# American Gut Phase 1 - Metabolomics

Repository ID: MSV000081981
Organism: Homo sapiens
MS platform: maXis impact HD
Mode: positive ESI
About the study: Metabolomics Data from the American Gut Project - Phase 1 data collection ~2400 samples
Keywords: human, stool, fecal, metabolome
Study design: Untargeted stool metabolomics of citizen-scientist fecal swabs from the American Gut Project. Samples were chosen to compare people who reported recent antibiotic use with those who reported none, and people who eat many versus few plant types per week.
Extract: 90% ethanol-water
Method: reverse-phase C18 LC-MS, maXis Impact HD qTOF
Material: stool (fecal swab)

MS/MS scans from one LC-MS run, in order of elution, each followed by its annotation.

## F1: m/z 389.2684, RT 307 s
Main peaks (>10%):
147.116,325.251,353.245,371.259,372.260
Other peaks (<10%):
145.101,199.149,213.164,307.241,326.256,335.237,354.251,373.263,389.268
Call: Composition C24H37O4+; not identified further. Class: Steroids and steroid derivatives. Possibly formed in the source.
Annotated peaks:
- 145.101: C11H13+
- 147.116: C11H15+
- 213.164: C16H21+
- 307.241: C23H31+ loss of CH6O4
- 325.251: C23H33O+ loss of CH2O2 + H2O
- 335.237: C24H31O+ loss of 3 H2O
- 353.245: C24H33O2+ loss of 2 H2O
- 371.259: C24H35O3+ loss of H2O
- 389.268: C24H37O4+ (precursor)

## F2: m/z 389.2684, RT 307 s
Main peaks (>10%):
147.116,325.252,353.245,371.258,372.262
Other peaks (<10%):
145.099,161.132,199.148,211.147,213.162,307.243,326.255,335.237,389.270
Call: Composition C24H37O4+; not identified further. Class: Steroids and steroid derivatives.
Annotated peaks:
- 147.116: C11H15+
- 161.132: C12H17+
- 199.148: C15H19+
- 211.147: C16H19+
- 213.162: C16H21+
- 307.243: C23H31+ loss of CH6O4
- 325.252: C23H33O+ loss of CH2O2 + H2O
- 335.237: C24H31O+ loss of 3 H2O
- 371.258: C24H35O3+ loss of H2O
- 389.270: C24H37O4+ (precursor)

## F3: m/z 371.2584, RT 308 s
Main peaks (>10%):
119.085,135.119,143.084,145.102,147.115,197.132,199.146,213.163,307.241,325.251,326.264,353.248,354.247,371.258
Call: Composition C24H35O3+; not identified further.
Annotated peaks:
- 119.085: C9H11+
- 145.102: C11H13+
- 197.132: C15H17+
- 213.163: C16H21+
- 307.241: C23H31+ loss of CH2O2 + H2O
- 325.251: C23H33O+ loss of CH2O2
- 353.248: C24H33O2+ loss of H2O
- 371.258: C24H35O3+ (precursor)

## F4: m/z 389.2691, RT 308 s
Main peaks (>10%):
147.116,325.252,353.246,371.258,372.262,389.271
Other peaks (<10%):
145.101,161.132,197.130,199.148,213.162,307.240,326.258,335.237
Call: Composition C24H37O4+; not identified further. Class: Steroids and steroid derivatives.
Annotated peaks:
- 145.101: C11H13+
- 147.116: C11H15+
- 161.132: C12H17+
- 199.148: C15H19+
- 213.162: C16H21+
- 307.240: C23H31+ loss of CH6O4
- 325.252: C23H33O+ loss of CH2O2 + H2O
- 335.237: C24H31O+ loss of 3 H2O
- 353.246: C24H33O2+ loss of 2 H2O
- 371.258: C24H35O3+ loss of H2O
- 389.271: C24H37O4+ (precursor)

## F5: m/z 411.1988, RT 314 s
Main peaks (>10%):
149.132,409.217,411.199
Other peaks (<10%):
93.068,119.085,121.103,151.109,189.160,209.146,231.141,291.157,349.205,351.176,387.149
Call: C19H32NaO8+; most likely C19H32O8 as [M+Na]+. No structure assigned. Class: Carboxylic acids and derivatives.
Annotated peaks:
- 119.085: C9H11+
- 149.132: C11H17+
- 151.109: C8H16NaO+
- 351.176: C17H28NaO6+ loss of C2H4O2
- 411.199: C19H32NaO8+ (precursor)

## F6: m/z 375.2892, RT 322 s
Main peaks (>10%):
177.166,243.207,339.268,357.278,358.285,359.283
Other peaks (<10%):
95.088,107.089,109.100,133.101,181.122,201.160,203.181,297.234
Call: Composition C24H39O3+; not identified further. Class: Steroids and steroid derivatives.
Annotated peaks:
- 133.101: C10H13+
- 181.122: C11H17O2+
- 339.268: C24H35O+ loss of 2 H2O
- 357.278: C24H37O2+ loss of H2O
- 358.285: C24H38O2+•

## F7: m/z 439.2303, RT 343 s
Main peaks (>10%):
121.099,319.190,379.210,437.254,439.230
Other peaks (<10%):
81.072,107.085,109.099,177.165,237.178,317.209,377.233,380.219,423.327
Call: C21H36NaO8+; most likely C21H36O8 as [M+Na]+. No structure assigned. Class: Carboxylic acids and derivatives.
Annotated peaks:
- 107.085: C8H11+
- 319.190: C19H27O4+
- 380.219: C21H32O6+•
- 439.230: C21H36NaO8+ (precursor)

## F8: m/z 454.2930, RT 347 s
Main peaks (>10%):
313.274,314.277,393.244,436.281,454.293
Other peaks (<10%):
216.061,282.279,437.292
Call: Lipid: LPE 16:0 (C21H44NO7P, [M+H]+). The spectrum gives chain length, not branching or attachment site.
Annotated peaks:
- 282.279: C18H36NO+
- 313.274: C19H37O3+
- 436.281: C21H43NO6P+ loss of H2O
- 454.293: C21H45NO7P+ (precursor)

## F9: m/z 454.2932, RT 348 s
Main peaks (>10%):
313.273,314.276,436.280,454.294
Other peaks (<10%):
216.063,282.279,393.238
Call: lysophosphatidylethanolamine; LPE 16:0; C21H44NO7P; [M+H]+.
Annotated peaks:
- 216.063: C5H15NO6P+
- 282.279: C18H36NO+
- 313.273: C19H37O3+
- 393.238: C19H38O6P+ loss of C2H7NO
- 436.280: C21H43NO6P+ loss of H2O
- 454.294: C21H45NO7P+ (precursor)

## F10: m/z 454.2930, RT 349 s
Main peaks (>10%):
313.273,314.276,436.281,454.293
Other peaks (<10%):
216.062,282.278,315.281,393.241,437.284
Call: [M+H]+ of LPE 16:0, C21H44NO7P (rule-based lipid annotation).
Annotated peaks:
- 216.062: C5H15NO6P+
- 282.278: C18H36NO+
- 313.273: C19H37O3+
- 393.241: C19H38O6P+ loss of C2H7NO
- 436.281: C21H43NO6P+ loss of H2O
- 454.293: C21H45NO7P+ (precursor)

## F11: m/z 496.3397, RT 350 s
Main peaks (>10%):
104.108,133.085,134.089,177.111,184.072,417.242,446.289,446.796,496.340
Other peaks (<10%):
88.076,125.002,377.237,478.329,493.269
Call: Fragments are those of a lysophosphatidylcholine. Mass fits LPC 16:0, C24H50NO7P, as [M+H]+.
Annotated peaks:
- 88.076: C4H10NO+
- 184.072: C5H15NO4P+
- 478.329: C24H49NO6P+ loss of H2O
- 496.340: C24H51NO7P+ (precursor)

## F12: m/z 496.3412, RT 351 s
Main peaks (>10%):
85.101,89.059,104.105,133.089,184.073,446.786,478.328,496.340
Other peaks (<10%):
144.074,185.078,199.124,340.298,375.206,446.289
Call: Composition C24H51NO7P+; not identified further. Class: Glycerophospholipids.
Annotated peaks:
- 85.101: C6H13+
- 184.073: C5H15NO4P+
- 478.328: C24H49NO6P+ loss of H2O
- 496.340: C24H51NO7P+ (precursor)

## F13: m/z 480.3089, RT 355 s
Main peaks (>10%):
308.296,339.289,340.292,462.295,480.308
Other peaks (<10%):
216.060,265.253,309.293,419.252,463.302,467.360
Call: Level 3: LPE 18:1 | C23H46NO7P | [M+H]+. The chain is known only by its carbons and double bonds.
Annotated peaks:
- 308.296: C20H38NO+
- 339.289: C21H39O3+
- 419.252: C21H40O6P+ loss of C2H7NO
- 462.295: C23H45NO6P+ loss of H2O
- 480.308: C23H47NO7P+ (precursor)

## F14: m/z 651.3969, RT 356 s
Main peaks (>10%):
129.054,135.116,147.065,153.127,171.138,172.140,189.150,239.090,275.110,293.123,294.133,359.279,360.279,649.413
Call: C32H59O13+; most likely C32H58O13 as [M+H]+. No structure assigned.
Possible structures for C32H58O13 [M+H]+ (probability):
- Rha-Rha-C10-C10, CCCCCCCC(CC(=O)O)OC(=O)CC(CCCCCCC)OC1OC(C)C(O)C(O)C1OC1OC(C)C(O)C(O)C1O (0.18)
- CCCCCCCC(CC(=O)O)OC(=O)CC(CCCCCCC)OC1OC(C)C(O)C(OC2OC(C)C(O)C(O)C2O)C1O (0.07)
- something else (0.75)
Annotated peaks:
- 129.054: C6H9O3+
- 135.116: C10H15+
- 147.065: C6H11O4+
- 153.127: C10H17O+
- 171.138: C10H19O2+
- 239.090: C12H15O5+
- 275.110: C12H19O7+
- 293.123: C12H21O8+
- 359.279: C20H39O5+

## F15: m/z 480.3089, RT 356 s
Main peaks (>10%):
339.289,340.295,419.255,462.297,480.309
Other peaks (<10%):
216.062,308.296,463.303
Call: Lipid: LPE 18:1 (C23H46NO7P, [M+H]+).
Annotated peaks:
- 216.062: C5H15NO6P+
- 308.296: C20H38NO+
- 339.289: C21H39O3+
- 419.255: C21H40O6P+ loss of C2H7NO
- 462.297: C23H45NO6P+ loss of H2O
- 480.309: C23H47NO7P+ (precursor)

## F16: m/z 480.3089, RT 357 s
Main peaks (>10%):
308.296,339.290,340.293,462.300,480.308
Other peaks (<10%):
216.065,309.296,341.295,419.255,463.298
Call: Level 3: LPE 18:1 | C23H46NO7P | [M+H]+.
Annotated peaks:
- 308.296: C20H38NO+
- 339.290: C21H39O3+
- 419.255: C21H40O6P+ loss of C2H7NO
- 462.300: C23H45NO6P+ loss of H2O
- 480.308: C23H47NO7P+ (precursor)

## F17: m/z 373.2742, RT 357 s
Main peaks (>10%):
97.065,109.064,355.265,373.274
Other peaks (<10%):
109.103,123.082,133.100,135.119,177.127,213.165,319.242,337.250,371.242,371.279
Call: Composition C24H37O3+; not identified further. Class: Steroids and steroid derivatives.
Possible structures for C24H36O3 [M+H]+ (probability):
- CC(=O)OCC(C)C1CCC2C3CCC4=CC(=O)CCC4(C)C3CCC12C (0.10)
- CCC1CCC2C3C(C(C)C(=O)O)CC4=CC(=O)CCC4(C)C3CCC12C (0.05)
- CC(=O)C1CCC2(C)C3CCC4=CC(=O)CCC4(C)C3CCC12CCCO (0.05)
- CCC1CC2C3CCC4=CC(=O)CCC4(C)C3CCC2(C)C1CCC(=O)O (0.04)
- something else (0.76)
Annotated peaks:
- 97.065: C6H9O+
- 109.064: C7H9O+
- 133.100: C10H13+
- 177.127: C12H17O+
- 319.242: C24H31+ loss of 3 H2O
- 337.250: C24H33O+ loss of 2 H2O
- 373.274: C24H37O3+ (precursor)

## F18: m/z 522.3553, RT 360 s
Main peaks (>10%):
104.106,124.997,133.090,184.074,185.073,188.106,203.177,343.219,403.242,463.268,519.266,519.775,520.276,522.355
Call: LPC 18:1, C26H52NO7P, [M+H]+; lysophosphatidylcholine by its class-specific fragments.
Annotated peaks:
- 104.106: C5H14NO+
- 184.074: C5H15NO4P+
- 188.106: C12H14NO+
- 522.355: C26H53NO7P+ (precursor)

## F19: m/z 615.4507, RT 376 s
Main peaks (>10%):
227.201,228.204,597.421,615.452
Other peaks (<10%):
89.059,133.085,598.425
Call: No annotation.

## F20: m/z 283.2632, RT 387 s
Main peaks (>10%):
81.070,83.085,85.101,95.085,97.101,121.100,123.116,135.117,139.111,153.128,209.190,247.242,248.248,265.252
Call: Composition C18H35O2+; not identified further.
Annotated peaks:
- 81.070: C6H9+
- 83.085: C6H11+
- 85.101: C6H13+
- 95.085: C7H11+
- 97.101: C7H13+
- 123.116: C9H15+
- 135.117: C10H15+
- 139.111: C9H15O+
- 153.128: C10H17O+
- 209.190: C14H25O+ loss of C4H10O
- 247.242: C18H31+ loss of 2 H2O
- 265.252: C18H33O+ loss of H2O

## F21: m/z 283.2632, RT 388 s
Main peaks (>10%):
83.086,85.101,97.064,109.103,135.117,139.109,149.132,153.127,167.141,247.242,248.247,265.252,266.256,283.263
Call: Composition C18H35O2+; not identified further.
Annotated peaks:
- 83.086: C6H11+
- 85.101: C6H13+
- 97.064: C6H9O+
- 135.117: C10H15+
- 149.132: C11H17+
- 153.127: C10H17O+
- 247.242: C18H31+ loss of 2 H2O
- 265.252: C18H33O+ loss of H2O
- 283.263: C18H35O2+ (precursor)

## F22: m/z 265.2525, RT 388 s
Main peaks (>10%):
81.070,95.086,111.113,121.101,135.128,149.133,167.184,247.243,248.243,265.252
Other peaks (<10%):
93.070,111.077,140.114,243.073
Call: Composition C18H33O+; not identified further. Class: Fatty Acyls.
Annotated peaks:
- 81.070: C6H9+
- 93.070: C7H9+
- 95.086: C7H11+
- 121.101: C9H13+
- 149.133: C11H17+
- 247.243: C18H31+ loss of H2O
- 265.252: C18H33O+ (precursor)

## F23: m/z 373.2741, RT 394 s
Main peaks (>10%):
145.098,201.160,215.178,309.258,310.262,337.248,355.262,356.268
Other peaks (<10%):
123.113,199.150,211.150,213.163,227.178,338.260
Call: Composition C24H37O3+; not identified further. Class: Steroids and steroid derivatives.
Annotated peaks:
- 213.163: C16H21+
- 215.178: C16H23+
- 227.178: C17H23+
- 309.258: C23H33+ loss of CH2O2 + H2O
- 355.262: C24H35O2+ loss of H2O

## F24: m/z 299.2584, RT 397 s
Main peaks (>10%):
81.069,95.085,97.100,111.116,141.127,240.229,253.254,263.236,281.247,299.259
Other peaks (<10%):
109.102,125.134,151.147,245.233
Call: Composition C18H35O3+; not identified further.
Annotated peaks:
- 81.069: C6H9+
- 95.085: C7H11+
- 97.100: C7H13+
- 109.102: C8H13+
- 111.116: C8H15+
- 141.127: C9H17O+
- 151.147: C11H19+
- 263.236: C18H31O+ loss of 2 H2O
- 281.247: C18H33O2+ loss of H2O
- 299.259: C18H35O3+ (precursor)

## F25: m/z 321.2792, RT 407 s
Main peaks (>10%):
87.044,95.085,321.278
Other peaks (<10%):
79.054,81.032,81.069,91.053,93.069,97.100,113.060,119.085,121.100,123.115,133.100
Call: C21H37O2+; most likely C21H36O2 as [M+H]+. No structure assigned.
Annotated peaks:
- 79.054: C6H7+
- 81.069: C6H9+
- 87.044: C4H7O2+
- 91.053: C7H7+
- 93.069: C7H9+
- 95.085: C7H11+
- 97.100: C7H13+
- 113.060: C6H9O2+
- 119.085: C9H11+
- 121.100: C9H13+
- 321.278: C21H37O2+ (precursor)

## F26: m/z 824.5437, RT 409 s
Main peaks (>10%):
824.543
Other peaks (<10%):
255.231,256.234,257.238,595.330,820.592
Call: Unknown.

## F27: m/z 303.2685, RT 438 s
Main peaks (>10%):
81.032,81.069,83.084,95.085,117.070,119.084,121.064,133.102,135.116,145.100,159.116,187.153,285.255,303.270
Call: Composition C21H35O+; not identified further.
Annotated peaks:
- 81.032: C5H5O+
- 81.069: C6H9+
- 95.085: C7H11+
- 117.070: C9H9+
- 119.084: C9H11+
- 121.064: C8H9O+
- 135.116: C10H15+
- 159.116: C12H15+
- 303.270: C21H35O+ (precursor)

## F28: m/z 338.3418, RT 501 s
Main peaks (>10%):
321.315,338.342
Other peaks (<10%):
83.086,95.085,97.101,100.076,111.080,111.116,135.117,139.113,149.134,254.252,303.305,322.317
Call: C22H44NO+; most likely C22H43NO as [M+H]+. No structure assigned. Class: Fatty Acyls.
Annotated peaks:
- 83.086: C6H11+
- 95.085: C7H11+
- 97.101: C7H13+
- 100.076: C5H10NO+
- 111.080: C7H11O+
- 111.116: C8H15+
- 135.117: C10H15+
- 303.305: C22H39+ loss of H2O + NH3
- 321.315: C22H41O+ loss of NH3
- 338.342: C22H44NO+ (precursor)
